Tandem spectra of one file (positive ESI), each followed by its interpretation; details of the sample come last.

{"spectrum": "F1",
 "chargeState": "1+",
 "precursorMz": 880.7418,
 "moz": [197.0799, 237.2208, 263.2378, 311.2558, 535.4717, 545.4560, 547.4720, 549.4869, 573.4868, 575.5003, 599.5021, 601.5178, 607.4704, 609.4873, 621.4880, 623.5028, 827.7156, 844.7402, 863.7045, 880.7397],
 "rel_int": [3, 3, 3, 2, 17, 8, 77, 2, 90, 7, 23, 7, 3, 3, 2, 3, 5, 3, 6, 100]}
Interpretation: Level 3: TG 53:7 | C56H94O6 | [M+NH4]+. Sum composition; the individual chains are not resolved. Elutes at 592 s.
Annotated peaks: 535.4717 C34H63O4+ | 545.4560 C35H61O4+ | 547.4720 C35H63O4+ | 573.4868 C37H65O4+ | 575.5003 C37H67O4+ | 599.5021 C39H67O4+ | 601.5178 C39H69O4+ | 880.7397 precursor

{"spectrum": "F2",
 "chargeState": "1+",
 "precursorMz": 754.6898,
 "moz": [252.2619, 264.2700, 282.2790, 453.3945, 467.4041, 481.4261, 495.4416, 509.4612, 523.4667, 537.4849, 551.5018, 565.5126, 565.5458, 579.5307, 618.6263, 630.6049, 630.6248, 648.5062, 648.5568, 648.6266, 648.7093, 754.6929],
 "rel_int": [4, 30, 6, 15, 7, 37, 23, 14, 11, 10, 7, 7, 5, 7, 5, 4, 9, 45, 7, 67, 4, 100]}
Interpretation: Composition C46H92NO6+; not identified further. Elutes at 594 s.
Annotated peaks: 264.2700 C18H34N+ | 282.2790 C18H36NO+ | 453.3945 C28H53O4+ | 481.4261 C30H57O4+ | 495.4416 C31H59O4+ | 537.4849 C34H65O4+ | 551.5018 C35H67O4+ | 630.6049 C38H80NO5+ | 648.6266 C42H82NO3+ | 754.6929 precursor

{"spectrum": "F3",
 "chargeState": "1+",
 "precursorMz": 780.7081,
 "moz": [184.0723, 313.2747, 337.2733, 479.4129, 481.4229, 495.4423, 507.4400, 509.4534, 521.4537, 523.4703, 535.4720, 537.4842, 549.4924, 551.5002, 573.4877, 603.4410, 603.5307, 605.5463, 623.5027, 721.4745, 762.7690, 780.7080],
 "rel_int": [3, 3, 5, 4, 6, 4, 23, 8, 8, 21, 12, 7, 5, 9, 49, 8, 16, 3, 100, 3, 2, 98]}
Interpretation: [M+NH4]+ of TG 45:1, C48H90O6 (rule-based lipid annotation). Elutes at 597 s.
Annotated peaks: 337.2733 C21H37O3+ | 481.4229 C30H57O4+ | 507.4400 C32H59O4+ | 521.4537 C33H61O4+ | 523.4703 C33H63O4+ | 535.4720 C34H63O4+ | 551.5002 C35H67O4+ | 780.7080 precursor

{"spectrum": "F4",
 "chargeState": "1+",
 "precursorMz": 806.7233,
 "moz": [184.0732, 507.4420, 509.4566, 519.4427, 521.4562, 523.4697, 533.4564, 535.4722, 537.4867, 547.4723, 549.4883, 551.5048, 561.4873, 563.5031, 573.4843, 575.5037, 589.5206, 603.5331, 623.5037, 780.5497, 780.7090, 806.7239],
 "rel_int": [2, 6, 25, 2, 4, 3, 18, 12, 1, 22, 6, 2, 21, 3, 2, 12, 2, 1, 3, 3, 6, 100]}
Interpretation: Composition C50H96NO6+; not identified further. Elutes at 597 s.
Annotated peaks: 507.4420 C32H59O4+ | 509.4566 C32H61O4+ | 519.4427 C33H59O4+ | 521.4562 C33H61O4+ | 523.4697 C33H63O4+ | 533.4564 C34H61O4+ | 535.4722 C34H63O4+ | 537.4867 C34H65O4+ | 547.4723 C35H63O4+ | 549.4883 C35H65O4+ | 551.5048 C35H67O4+ | 561.4873 C36H65O4+ | 563.5031 C36H67O4+ | 575.5037 C37H67O4+ | 589.5206 C38H69O4+ | 603.5331 C39H71O4+ | 780.7090 C48H94NO6+ loss of C2H2 | 806.7239 precursor

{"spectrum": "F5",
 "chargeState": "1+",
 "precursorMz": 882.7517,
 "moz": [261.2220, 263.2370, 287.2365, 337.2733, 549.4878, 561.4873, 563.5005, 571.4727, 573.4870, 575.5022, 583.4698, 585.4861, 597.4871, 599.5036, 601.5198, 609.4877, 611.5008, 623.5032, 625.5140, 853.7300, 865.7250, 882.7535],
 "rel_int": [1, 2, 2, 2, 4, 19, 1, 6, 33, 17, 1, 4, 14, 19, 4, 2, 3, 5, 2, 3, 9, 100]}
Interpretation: triacylglycerol; TG 53:6; C56H96O6; [M+NH4]+. Sum composition; the individual chains are not resolved. Elutes at 598 s.
Annotated peaks: 263.2370 C18H31O+ | 287.2365 C20H31O+ | 337.2733 C21H37O3+ | 549.4878 C35H65O4+ | 561.4873 C36H65O4+ | 571.4727 C37H63O4+ | 573.4870 C37H65O4+ | 575.5022 C37H67O4+ | 585.4861 C38H65O4+ | 597.4871 C39H65O4+ | 599.5036 C39H67O4+ | 601.5198 C39H69O4+ | 609.4877 C40H65O4+ | 611.5008 C40H67O4+ | 623.5032 C41H67O4+ | 853.7300 C55H97O6+ loss of CH3N | 865.7250 C56H97O6+ loss of NH3 | 882.7535 precursor

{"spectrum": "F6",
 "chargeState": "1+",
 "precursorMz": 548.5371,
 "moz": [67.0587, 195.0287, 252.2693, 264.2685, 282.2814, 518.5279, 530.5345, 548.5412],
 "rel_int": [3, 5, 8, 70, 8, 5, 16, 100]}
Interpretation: Composition C36H70NO2+; not identified further. Elutes at 599 s.
Annotated peaks: 252.2693 C17H34N+ | 264.2685 C18H34N+ | 518.5279 C35H68NO+ loss of CH2O | 548.5412 precursor

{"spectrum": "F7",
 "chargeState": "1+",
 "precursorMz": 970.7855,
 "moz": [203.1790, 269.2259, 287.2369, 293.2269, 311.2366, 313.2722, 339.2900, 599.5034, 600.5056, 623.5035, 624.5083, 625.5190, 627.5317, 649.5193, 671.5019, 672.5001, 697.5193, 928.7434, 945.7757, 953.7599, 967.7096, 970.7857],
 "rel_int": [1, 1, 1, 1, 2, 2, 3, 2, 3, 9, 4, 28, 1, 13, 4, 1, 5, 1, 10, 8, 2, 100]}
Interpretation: Composition C63H104NO6+; not identified further. Elutes at 601 s.
Annotated peaks: 311.2366 C22H31O+ | 313.2722 C19H37O3+ | 339.2900 C21H39O3+ | 599.5034 C39H67O4+ | 623.5035 C41H67O4+ | 625.5190 C41H69O4+ | 649.5193 C43H69O4+ | 671.5019 C45H67O4+ | 672.5001 C44H66NO4+ | 697.5193 C47H69O4+ | 945.7757 C61H103NO6+• | 953.7599 C63H101O6+ loss of NH3 | 970.7857 precursor

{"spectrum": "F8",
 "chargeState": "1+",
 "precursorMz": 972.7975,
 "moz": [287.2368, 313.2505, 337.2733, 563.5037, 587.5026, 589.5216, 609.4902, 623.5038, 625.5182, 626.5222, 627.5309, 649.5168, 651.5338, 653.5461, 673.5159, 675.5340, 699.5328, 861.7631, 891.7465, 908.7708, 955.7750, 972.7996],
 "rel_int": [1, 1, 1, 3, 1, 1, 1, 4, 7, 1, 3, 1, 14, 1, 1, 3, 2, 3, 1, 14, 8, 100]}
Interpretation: Composition C63H106NO6+; not identified further. Elutes at 605 s.
Annotated peaks: 287.2368 C20H31O+ | 337.2733 C21H37O3+ | 563.5037 C36H67O4+ | 587.5026 C38H67O4+ | 623.5038 C41H67O4+ | 625.5182 C41H69O4+ | 649.5168 C43H69O4+ | 651.5338 C43H71O4+ | 673.5159 C45H69O4+ | 675.5340 C45H71O4+ | 699.5328 C47H71O4+ | 908.7708 C58H102NO6+ loss of C5H4 | 955.7750 C63H103O6+ loss of NH3 | 972.7996 precursor

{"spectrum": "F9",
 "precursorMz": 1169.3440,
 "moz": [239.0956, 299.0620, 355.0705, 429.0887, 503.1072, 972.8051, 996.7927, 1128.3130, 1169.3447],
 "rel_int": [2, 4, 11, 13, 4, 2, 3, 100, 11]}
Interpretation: No confident match or formula. Elutes at 606 s.

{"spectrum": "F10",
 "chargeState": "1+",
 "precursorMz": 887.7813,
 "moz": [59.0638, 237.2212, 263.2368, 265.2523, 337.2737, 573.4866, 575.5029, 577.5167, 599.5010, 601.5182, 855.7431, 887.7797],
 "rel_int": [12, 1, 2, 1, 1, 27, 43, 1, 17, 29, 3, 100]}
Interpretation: Composition C55H103N2O6+; not identified further. Another ion of the same compound would help confirm this. Elutes at 607 s.
Annotated peaks: 263.2368 C18H31O+ | 575.5029 C37H67O4+ | 887.7797 precursor

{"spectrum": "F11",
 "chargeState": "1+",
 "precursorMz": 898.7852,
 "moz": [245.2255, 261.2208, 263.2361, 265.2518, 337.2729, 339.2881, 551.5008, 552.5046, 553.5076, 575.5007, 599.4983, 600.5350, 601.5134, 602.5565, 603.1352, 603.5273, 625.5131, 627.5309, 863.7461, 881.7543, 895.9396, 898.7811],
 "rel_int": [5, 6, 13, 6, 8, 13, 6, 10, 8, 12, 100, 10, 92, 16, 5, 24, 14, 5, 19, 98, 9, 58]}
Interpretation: Level 3: TG 54:5 | C57H100O6 | [M+NH4]+. Elutes at 612 s.
Annotated peaks: 245.2255 C18H29+ | 261.2208 C18H29O+ | 263.2361 C18H31O+ | 265.2518 C18H33O+ | 337.2729 C21H37O3+ | 339.2881 C21H39O3+ | 551.5008 C35H67O4+ | 575.5007 C37H67O4+ | 600.5350 C39H70NO3+ | 863.7461 C57H99O5+ loss of H2O + NH3 | 881.7543 C57H101O6+ loss of NH3 | 898.7811 precursor

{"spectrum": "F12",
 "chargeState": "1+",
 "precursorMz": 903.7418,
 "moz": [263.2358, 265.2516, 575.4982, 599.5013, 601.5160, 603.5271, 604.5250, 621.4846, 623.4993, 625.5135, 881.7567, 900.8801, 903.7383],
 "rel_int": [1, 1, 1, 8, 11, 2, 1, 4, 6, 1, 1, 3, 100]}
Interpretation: Ion C57H100NaO6+, likely [M+Na]+ of C57H100O6; structure open. Elutes at 612 s.
Annotated peaks: 575.4982 C35H68NaO4+ | 623.4993 C39H68NaO4+ | 625.5135 C39H70NaO4+ | 903.7383 precursor

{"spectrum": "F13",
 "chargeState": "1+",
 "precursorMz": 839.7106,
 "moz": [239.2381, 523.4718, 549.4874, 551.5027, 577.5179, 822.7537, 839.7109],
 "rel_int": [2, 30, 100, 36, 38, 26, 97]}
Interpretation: Ion formula probably C52H96NaO6+. Elutes at 614 s.

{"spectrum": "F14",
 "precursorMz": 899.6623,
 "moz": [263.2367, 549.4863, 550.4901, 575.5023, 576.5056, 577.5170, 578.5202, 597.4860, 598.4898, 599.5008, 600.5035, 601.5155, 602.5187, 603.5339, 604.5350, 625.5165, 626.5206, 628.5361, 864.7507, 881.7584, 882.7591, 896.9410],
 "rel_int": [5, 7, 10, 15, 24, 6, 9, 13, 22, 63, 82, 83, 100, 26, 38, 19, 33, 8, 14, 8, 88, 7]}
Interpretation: Unassigned. Elutes at 615 s.

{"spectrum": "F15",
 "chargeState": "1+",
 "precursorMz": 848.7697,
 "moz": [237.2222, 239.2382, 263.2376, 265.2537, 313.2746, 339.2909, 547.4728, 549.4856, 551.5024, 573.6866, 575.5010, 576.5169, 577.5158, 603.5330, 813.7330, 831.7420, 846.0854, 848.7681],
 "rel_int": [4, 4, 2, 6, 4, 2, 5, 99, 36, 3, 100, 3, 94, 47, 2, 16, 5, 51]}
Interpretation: Lipid: TG 50:2 (C53H98O6, [M+NH4]+). Elutes at 617 s.
Annotated peaks: 239.2382 C16H31O+ | 265.2537 C18H33O+ | 547.4728 C35H63O4+ | 549.4856 C35H65O4+ | 551.5024 C35H67O4+ | 575.5010 C37H67O4+ | 577.5158 C37H69O4+ | 603.5330 C39H71O4+ | 831.7420 C53H99O6+ loss of NH3 | 848.7681 precursor

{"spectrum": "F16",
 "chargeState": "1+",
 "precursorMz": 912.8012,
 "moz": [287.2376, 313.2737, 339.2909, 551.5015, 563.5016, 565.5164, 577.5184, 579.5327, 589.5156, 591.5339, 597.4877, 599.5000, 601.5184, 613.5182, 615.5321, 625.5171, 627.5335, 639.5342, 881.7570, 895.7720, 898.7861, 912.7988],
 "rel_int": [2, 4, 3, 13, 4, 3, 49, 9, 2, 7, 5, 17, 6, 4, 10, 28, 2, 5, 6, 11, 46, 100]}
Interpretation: Composition C58H106NO6+; not identified further. Elutes at 622 s.
Annotated peaks: 287.2376 C20H31O+ | 313.2737 C19H37O3+ | 339.2909 C21H39O3+ | 551.5015 C35H67O4+ | 563.5016 C36H67O4+ | 565.5164 C36H69O4+ | 577.5184 C37H69O4+ | 579.5327 C37H71O4+ | 591.5339 C38H71O4+ | 597.4877 C39H65O4+ | 599.5000 C39H67O4+ | 601.5184 C39H69O4+ | 613.5182 C40H69O4+ | 615.5321 C40H71O4+ | 625.5171 C41H69O4+ | 627.5335 C41H71O4+ | 639.5342 C42H71O4+ | 881.7570 C57H101O6+ loss of CH5N | 895.7720 C58H103O6+ loss of NH3 | 898.7861 C57H104NO6+ loss of CH2 | 912.7988 precursor

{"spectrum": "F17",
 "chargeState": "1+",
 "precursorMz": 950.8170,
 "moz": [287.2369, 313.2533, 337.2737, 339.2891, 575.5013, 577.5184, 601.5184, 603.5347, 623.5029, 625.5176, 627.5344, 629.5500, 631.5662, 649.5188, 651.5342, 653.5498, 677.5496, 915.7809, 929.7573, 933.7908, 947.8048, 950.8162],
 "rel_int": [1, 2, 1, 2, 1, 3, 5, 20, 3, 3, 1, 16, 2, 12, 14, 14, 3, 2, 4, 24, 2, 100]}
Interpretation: [M+NH4]+ of TG 58:7, C61H104O6 (rule-based lipid annotation). Elutes at 623 s.
Annotated peaks: 287.2369 C20H31O+ | 313.2533 C22H33O+ | 337.2737 C21H37O3+ | 339.2891 C21H39O3+ | 575.5013 C37H67O4+ | 577.5184 C37H69O4+ | 601.5184 C39H69O4+ | 603.5347 C39H71O4+ | 623.5029 C41H67O4+ | 625.5176 C41H69O4+ | 627.5344 C41H71O4+ | 629.5500 C41H73O4+ | 631.5662 C41H75O4+ | 649.5188 C43H69O4+ | 651.5342 C43H71O4+ | 653.5498 C43H73O4+ | 677.5496 C45H73O4+ | 915.7809 C61H103O5+ loss of H2O + NH3 | 933.7908 C61H105O6+ loss of NH3 | 950.8162 precursor

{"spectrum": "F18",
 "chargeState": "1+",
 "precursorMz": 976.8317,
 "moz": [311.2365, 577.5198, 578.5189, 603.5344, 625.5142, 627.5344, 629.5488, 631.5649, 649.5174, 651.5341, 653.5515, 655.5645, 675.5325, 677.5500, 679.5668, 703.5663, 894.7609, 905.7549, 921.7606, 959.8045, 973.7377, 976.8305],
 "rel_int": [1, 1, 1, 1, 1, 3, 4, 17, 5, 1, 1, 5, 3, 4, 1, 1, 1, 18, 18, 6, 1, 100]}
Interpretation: Lipid: TG 60:8 (C63H106O6, [M+NH4]+). Sum composition; the individual chains are not resolved. Elutes at 628 s.
Annotated peaks: 311.2365 C22H31O+ | 603.5344 C39H71O4+ | 627.5344 C41H71O4+ | 629.5488 C41H73O4+ | 631.5649 C41H75O4+ | 649.5174 C43H69O4+ | 653.5515 C43H73O4+ | 655.5645 C43H75O4+ | 675.5325 C45H71O4+ | 677.5500 C45H73O4+ | 679.5668 C45H75O4+ | 703.5663 C47H75O4+ | 905.7549 C59H101O6+ loss of C4H9N | 959.8045 C63H107O6+ loss of NH3 | 976.8305 precursor

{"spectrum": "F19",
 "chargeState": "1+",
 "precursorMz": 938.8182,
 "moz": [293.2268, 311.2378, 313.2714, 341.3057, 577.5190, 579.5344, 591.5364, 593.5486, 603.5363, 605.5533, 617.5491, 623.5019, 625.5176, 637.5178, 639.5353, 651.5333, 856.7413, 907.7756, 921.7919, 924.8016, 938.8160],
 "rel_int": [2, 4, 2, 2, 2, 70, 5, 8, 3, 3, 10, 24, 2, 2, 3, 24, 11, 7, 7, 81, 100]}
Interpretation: Composition C60H108NO6+; not identified further. Elutes at 630 s.
Annotated peaks: 311.2378 C22H31O+ | 579.5344 C37H71O4+ | 591.5364 C38H71O4+ | 593.5486 C38H73O4+ | 603.5363 C39H71O4+ | 617.5491 C40H73O4+ | 623.5019 C41H67O4+ | 639.5353 C42H71O4+ | 651.5333 C43H71O4+ | 856.7413 C54H98NO6+ loss of C6H10 | 907.7756 C59H103O6+ loss of CH5N | 921.7919 C60H105O6+ loss of NH3 | 924.8016 C59H106NO6+ loss of CH2 | 938.8160 precursor

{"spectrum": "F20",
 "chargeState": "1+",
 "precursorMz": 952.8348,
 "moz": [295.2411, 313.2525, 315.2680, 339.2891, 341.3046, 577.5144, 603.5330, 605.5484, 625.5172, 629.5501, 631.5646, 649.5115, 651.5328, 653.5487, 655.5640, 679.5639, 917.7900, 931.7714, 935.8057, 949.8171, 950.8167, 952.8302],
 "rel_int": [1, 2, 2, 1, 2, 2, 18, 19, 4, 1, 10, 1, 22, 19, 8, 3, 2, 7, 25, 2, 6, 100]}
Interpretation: Composition C61H110NO6+; not identified further. Elutes at 633 s.
Annotated peaks: 313.2525 C22H33O+ | 315.2680 C22H35O+ | 339.2891 C21H39O3+ | 341.3046 C21H41O3+ | 603.5330 C39H71O4+ | 605.5484 C39H73O4+ | 625.5172 C41H69O4+ | 631.5646 C41H75O4+ | 651.5328 C43H71O4+ | 653.5487 C43H73O4+ | 655.5640 C43H75O4+ | 679.5639 C45H75O4+ | 935.8057 C61H107O6+ loss of NH3 | 952.8302 precursor

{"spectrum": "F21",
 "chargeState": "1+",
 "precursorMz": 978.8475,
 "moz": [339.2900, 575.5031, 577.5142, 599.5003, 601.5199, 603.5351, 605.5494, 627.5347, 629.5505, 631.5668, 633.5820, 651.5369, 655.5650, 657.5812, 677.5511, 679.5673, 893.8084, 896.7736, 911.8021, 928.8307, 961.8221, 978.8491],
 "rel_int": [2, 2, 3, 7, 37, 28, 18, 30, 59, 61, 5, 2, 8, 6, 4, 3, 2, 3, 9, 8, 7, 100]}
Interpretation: Lipid: TG 60:7 (C63H108O6, [M+NH4]+). Only the total of carbons and double bonds is known. Elutes at 638 s.
Annotated peaks: 599.5003 C39H67O4+ | 601.5199 C39H69O4+ | 603.5351 C39H71O4+ | 605.5494 C39H73O4+ | 627.5347 C41H71O4+ | 629.5505 C41H73O4+ | 631.5668 C41H75O4+ | 633.5820 C41H77O4+ | 651.5369 C43H71O4+ | 655.5650 C43H75O4+ | 657.5812 C43H77O4+ | 677.5511 C45H73O4+ | 679.5673 C45H75O4+ | 896.7736 C57H102NO6+ loss of C6H10 | 911.8021 C59H107O6+ loss of C4H5N | 928.8307 C59H110NO6+ loss of C4H2 | 961.8221 C63H109O6+ loss of NH3 | 978.8491 precursor

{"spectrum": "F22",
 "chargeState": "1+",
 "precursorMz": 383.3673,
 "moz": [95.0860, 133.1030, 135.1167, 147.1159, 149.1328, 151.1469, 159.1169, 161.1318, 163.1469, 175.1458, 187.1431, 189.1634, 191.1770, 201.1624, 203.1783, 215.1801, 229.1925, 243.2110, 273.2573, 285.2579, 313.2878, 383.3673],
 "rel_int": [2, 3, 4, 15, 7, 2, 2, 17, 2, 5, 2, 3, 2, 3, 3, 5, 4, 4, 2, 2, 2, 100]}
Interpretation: Composition C28H47+; not identified further. Elutes at 641 s.
Chance of each structure: Campesterol, CC(C)C(C)CCC(C)C1CCC2C3CC=C4CC(O)CCC4(C)C3CCC12C as [M+H-H2O]+ 0.30 | 6alpha-hydroxycampestanol, CC(C)C(C)CCC(C)C1CCC2C3CC(O)C4CC(O)CCC4(C)C3CCC12C as [M+H-2H2O]+ 0.04 | other 0.66
Annotated peaks: 95.0860 C7H11+ | 135.1167 C10H15+ | 147.1159 C11H15+ | 149.1328 C11H17+ | 159.1169 C12H15+ | 161.1318 C12H17+ | 189.1634 C14H21+ | 203.1783 C15H23+ | 215.1801 C16H23+ | 243.2110 C18H27+ | 273.2573 C20H33+ | 285.2579 C21H33+ loss of C7H14 | 313.2878 C23H37+ loss of C5H10 | 383.3673 precursor

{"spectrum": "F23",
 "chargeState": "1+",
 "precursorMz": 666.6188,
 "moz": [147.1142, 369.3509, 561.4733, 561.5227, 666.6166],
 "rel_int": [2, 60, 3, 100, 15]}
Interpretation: Fragments are those of a cholesteryl ester. Mass fits CE 18:2, C45H76O2, as [M+NH4]+. Elutes at 644 s.
Annotated peaks: 369.3509 C27H45+ | 666.6166 precursor

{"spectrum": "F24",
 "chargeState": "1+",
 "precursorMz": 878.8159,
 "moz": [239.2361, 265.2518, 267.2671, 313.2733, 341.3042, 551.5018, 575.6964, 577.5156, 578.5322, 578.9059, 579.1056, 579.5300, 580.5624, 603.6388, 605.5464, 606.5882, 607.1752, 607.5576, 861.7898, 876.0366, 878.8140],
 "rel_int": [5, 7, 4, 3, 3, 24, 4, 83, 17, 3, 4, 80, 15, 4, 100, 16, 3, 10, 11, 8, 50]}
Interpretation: [M+NH4]+ of TG 52:1, C55H104O6 (rule-based lipid annotation). Elutes at 644 s.
Annotated peaks: 239.2361 C16H31O+ | 265.2518 C18H33O+ | 551.5018 C35H67O4+ | 861.7898 C55H105O6+ loss of NH3 | 878.8140 precursor

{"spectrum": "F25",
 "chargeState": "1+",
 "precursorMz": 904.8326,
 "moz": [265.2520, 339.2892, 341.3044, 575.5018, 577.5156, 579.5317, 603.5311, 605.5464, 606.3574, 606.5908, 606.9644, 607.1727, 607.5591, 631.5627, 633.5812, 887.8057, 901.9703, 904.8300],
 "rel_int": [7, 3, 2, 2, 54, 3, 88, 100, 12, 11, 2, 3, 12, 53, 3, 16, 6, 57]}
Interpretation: Lipid: TG 54:2 (C57H106O6, [M+NH4]+). Sum composition; the individual chains are not resolved. Elutes at 645 s.
Annotated peaks: 265.2520 C18H33O+ | 631.5627 C41H75O4+ | 887.8057 C57H107O6+ loss of NH3 | 904.8300 precursor

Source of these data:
Sample origin: Rattus norvegicus
Preparation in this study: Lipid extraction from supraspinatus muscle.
Setting: left shoulder
Health: rotator cuff tear
Time: 30 days after surgery
Material: supraspinatus muscle
Project: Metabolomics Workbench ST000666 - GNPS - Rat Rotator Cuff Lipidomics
Tags: Metabolomics Workbench, ST000666, MS analysis
